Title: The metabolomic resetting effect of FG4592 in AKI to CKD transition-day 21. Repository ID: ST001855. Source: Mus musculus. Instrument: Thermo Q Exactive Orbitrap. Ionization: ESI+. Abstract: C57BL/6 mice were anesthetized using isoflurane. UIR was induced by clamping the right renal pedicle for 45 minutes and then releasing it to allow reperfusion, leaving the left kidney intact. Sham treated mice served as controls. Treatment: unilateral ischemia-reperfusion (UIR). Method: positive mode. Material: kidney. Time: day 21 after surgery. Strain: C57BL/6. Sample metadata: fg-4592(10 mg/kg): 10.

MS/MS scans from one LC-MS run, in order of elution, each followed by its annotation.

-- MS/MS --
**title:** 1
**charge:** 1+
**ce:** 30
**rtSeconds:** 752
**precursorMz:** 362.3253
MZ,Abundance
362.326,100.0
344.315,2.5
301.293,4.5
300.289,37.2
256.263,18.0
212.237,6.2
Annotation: C20H44NO4+; most likely C20H43NO4 as [M+H]+. No structure assigned.
Fragment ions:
  362.326 precursor
  344.315 C20H42NO3+ loss of H2O
  300.289 C18H38NO2+ loss of C2H6O2
  256.263 C16H34NO+
  212.237 C14H30N+
Ranked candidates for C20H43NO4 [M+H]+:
  CCCCCCCCCCCCN(CCOCCO)CCOCCO, p=0.36
  other, p=0.64

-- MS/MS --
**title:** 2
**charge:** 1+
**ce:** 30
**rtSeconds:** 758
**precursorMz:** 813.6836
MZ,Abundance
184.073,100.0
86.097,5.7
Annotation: sphingomyelin; SM 42:2;O2; C47H93N2O6P; [M+H]+.
Fragment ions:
  184.073 C5H15NO4P+
  86.097 C5H12N+

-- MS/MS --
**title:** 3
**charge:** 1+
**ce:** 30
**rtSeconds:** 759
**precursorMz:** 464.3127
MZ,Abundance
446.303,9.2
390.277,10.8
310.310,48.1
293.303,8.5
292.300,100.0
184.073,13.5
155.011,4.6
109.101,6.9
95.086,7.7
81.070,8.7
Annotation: C23H47NO6P+; most likely C23H46NO6P as [M+H]+. No structure assigned.
Fragment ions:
  446.303 C23H45NO5P+ loss of H2O
  390.277 C20H41NO4P+ loss of C3H6O2
  310.310 C20H40NO+
  292.300 C20H38N+
  184.073 C5H15NO4P+
  155.011 C3H8O5P+
  109.101 C8H13+
  95.086 C7H11+
  81.070 C6H9+
Ranked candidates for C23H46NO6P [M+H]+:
  CCCCCC=CCC=CCCCCCCCCNCCOP(=O)(O)OCC(O)CO (in silico), p=0.13
  other, p=0.87

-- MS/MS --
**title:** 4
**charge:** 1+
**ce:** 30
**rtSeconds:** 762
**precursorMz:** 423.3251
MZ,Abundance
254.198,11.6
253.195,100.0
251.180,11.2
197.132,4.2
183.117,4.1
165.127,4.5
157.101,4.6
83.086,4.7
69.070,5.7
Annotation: Composition C29H43O2+; not identified further.
Fragment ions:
  253.195 C19H25+
  251.180 C19H23+
  197.132 C15H17+
  183.117 C14H15+
  165.127 C11H17O+
  157.101 C12H13+
  83.086 C6H11+
  69.070 C5H9+

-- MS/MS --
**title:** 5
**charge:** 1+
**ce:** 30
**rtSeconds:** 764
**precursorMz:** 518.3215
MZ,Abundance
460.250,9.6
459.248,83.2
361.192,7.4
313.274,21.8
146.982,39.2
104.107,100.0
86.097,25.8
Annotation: Lipid LPC 16:0 (C24H50NO7P, [M+Na]+), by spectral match. Branching and the place of the chain on the backbone are not determined.
Fragment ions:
  459.248 C21H41NaO7P+ loss of C3H9N
  313.274 C19H37O3+
  146.982 C2H5NaO4P+
  104.107 C5H14NO+
  86.097 C5H12N+

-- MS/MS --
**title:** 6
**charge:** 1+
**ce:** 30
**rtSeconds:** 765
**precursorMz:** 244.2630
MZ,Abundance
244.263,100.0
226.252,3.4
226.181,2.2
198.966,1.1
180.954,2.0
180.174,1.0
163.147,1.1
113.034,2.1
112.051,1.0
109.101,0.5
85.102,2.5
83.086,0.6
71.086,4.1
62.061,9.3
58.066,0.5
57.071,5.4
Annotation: C15H34NO+; most likely C15H33NO as [M+H]+. No structure assigned.
Fragment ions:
  244.263 precursor
  226.252 C15H32N+ loss of H2O
  109.101 C8H13+
  85.102 C6H13+
  83.086 C6H11+
  71.086 C5H11+
  62.061 C2H8NO+
  58.066 C3H8N+
  57.071 C4H9+
Ranked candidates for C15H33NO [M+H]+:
  2-(tridecan-2-ylamino)ethanol, CCCCCCCCCCCC(C)NCCO, p=0.15
  other, p=0.85

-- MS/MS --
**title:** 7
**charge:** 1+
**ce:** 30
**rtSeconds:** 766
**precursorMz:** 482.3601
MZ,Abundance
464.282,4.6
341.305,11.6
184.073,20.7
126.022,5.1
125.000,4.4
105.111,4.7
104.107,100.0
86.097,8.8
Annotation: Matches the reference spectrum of LPC O-16:0: C24H52NO6P, ion [M+H]+. Branching and the place of the chain on the backbone are not determined.
Fragment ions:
  184.073 C5H15NO4P+
  125.000 C2H6O4P+
  104.107 C5H14NO+
  86.097 C5H12N+

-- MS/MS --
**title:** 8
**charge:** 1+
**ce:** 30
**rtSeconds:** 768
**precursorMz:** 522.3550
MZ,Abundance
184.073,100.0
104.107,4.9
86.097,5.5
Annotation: LPC 18:1, C26H52NO7P, [M+H]+; lysophosphatidylcholine by its class-specific fragments.
Fragment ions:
  184.073 C5H15NO4P+
  104.107 C5H14NO+
  86.097 C5H12N+

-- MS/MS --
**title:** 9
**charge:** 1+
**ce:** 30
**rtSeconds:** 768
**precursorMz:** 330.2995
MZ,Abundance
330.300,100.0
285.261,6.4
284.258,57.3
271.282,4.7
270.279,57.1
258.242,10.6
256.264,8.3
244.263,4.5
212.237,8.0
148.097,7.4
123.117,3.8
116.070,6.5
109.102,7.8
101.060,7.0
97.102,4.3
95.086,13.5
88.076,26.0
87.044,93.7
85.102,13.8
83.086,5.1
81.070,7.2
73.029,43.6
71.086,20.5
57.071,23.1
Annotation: Composition C19H40NO3+; not identified further.
Fragment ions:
  330.300 precursor
  284.258 C17H34NO2+ loss of C2H6O
  270.279 C17H36NO+ loss of C2H4O2
  258.242 C15H32NO2+ loss of C4H8O
  256.264 C16H34NO+ loss of C3H6O2
  244.263 C15H34NO+ loss of C4H6O2
  212.237 C14H30N+
  148.097 C6H14NO3+
  123.117 C9H15+
  116.070 C5H10NO2+
  109.102 C8H13+
  101.060 C5H9O2+
  97.102 C7H13+
  95.086 C7H11+
  88.076 C4H10NO+
  87.044 C4H7O2+
  85.102 C6H13+
  83.086 C6H11+
  81.070 C6H9+
  73.029 C3H5O2+
  71.086 C5H11+
  57.071 C4H9+

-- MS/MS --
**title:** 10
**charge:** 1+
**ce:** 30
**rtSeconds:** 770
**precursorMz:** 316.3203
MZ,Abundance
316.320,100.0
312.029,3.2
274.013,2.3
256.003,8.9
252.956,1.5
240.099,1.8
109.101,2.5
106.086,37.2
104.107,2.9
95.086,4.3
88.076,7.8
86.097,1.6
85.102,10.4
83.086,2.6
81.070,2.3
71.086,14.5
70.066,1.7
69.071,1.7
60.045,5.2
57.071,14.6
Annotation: Composition C19H42NO2+; not identified further.
Fragment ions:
  316.320 precursor
  109.101 C8H13+
  95.086 C7H11+
  85.102 C6H13+
  83.086 C6H11+
  81.070 C6H9+
  71.086 C5H11+
  69.071 C5H9+
  57.071 C4H9+

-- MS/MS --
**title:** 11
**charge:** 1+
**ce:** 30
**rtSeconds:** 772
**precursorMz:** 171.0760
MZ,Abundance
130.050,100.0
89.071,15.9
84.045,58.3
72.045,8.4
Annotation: Composition C7H11N2O3+; not identified further.
Fragment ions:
  130.050 C5H8NO3+ loss of C2H3N
  89.071 C3H9N2O+ loss of C4H2O2
  84.045 C4H6NO+ loss of C3H5NO2
  72.045 C3H6NO+ loss of C4H5NO2

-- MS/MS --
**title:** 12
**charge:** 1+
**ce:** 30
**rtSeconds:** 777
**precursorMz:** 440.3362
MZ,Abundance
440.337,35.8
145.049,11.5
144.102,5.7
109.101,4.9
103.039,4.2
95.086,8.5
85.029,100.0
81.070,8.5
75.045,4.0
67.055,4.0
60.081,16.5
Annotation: Level 3: CAR 18:2;O | C25H45NO5 | [M+H]+.
Fragment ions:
  440.337 precursor
  145.049 C6H9O4+
  144.102 C7H14NO2+
  109.101 C8H13+
  103.039 C4H7O3+
  95.086 C7H11+
  85.029 C4H5O2+
  81.070 C6H9+
  75.045 C3H7O2+
  67.055 C5H7+
  60.081 C3H10N+

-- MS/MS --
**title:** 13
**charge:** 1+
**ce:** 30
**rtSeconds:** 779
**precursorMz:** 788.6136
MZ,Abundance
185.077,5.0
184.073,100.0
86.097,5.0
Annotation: Level 3: PC 36:1 | C44H86NO8P | [M+H]+.
Fragment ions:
  184.073 C5H15NO4P+
  86.097 C5H12N+

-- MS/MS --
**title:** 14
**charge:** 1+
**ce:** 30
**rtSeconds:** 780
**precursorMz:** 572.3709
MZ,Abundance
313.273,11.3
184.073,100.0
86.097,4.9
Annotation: Level 3: LPC 22:4 | C30H54NO7P | [M+H]+.
Fragment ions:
  313.273 C19H37O3+
  184.073 C5H15NO4P+
  86.097 C5H12N+

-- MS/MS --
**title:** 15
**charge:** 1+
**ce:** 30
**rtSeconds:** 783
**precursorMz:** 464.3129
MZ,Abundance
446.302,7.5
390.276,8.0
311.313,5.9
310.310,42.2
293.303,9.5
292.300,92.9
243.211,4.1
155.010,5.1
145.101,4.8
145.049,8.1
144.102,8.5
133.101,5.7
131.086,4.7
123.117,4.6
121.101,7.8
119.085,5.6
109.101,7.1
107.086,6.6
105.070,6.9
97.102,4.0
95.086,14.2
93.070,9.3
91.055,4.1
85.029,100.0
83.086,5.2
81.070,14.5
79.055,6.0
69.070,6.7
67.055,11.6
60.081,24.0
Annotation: Ion formula probably C23H47NO6P+.
Fragment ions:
  446.302 C23H45NO5P+ loss of H2O
  390.276 C20H41NO4P+ loss of C3H6O2
  310.310 C20H40NO+
  292.300 C20H38N+
  243.211 C18H27+
  155.010 C3H8O5P+
  145.101 C11H13+
  144.102 C7H14NO2+
  133.101 C10H13+
  131.086 C10H11+
  123.117 C9H15+
  121.101 C9H13+
  119.085 C9H11+
  109.101 C8H13+
  107.086 C8H11+
  105.070 C8H9+
  97.102 C7H13+
  95.086 C7H11+
  93.070 C7H9+
  91.055 C7H7+
  85.029 C4H5O2+
  83.086 C6H11+
  81.070 C6H9+
  79.055 C6H7+
  69.070 C5H9+
  67.055 C5H7+
  60.081 C3H10N+

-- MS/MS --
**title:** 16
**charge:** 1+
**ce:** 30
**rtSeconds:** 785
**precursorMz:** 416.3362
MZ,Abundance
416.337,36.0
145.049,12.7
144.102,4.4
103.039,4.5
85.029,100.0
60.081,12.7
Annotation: [M+H]+ of CAR 16:0;O, C23H45NO5 (rule-based lipid annotation).
Fragment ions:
  416.337 precursor
  145.049 C6H9O4+
  144.102 C7H14NO2+
  103.039 C4H7O3+
  85.029 C4H5O2+
  60.081 C3H10N+

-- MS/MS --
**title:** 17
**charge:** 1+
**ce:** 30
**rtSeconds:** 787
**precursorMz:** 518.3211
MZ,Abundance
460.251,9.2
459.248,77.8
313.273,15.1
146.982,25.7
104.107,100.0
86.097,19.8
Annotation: [M+Na]+ of LPC 16:0, C24H50NO7P; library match, given at the level the spectrum supports.
Fragment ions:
  459.248 C21H41NaO7P+ loss of C3H9N
  313.273 C19H37O3+
  146.982 C2H5NaO4P+
  104.107 C5H14NO+
  86.097 C5H12N+

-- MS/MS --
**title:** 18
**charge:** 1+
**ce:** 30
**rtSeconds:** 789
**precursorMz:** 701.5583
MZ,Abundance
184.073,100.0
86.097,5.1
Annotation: Level 3: SM 34:2;O2 | C39H77N2O6P | [M+H]+.
Fragment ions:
  184.073 C5H15NO4P+
  86.097 C5H12N+
